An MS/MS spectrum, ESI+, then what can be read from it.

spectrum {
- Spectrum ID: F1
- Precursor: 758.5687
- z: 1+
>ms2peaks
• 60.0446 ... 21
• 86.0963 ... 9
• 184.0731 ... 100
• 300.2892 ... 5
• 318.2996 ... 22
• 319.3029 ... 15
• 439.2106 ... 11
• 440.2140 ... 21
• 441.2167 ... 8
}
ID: PC 34:2, C42H80NO8P, [M+H]+; phosphatidylcholine by its class-specific fragments. Retention 356 s.
Annotated peaks: 60.0446 = C2H6NO+ | 86.0963 = C5H12N+ | 184.0731 = C5H15NO4P+ | 300.2892 = C18H38NO2+ | 318.2996 = C18H40NO3+

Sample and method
Organism: Alternaria
Instrument: Q Exactive
Time: 3 weeks
Extract: ethyl acetate
Material: fungal culture extract
Method: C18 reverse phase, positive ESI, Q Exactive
Dataset: Chemical and Genetic Fungal Diversity
Keywords: LCMS, ALTERNARIA
MassIVE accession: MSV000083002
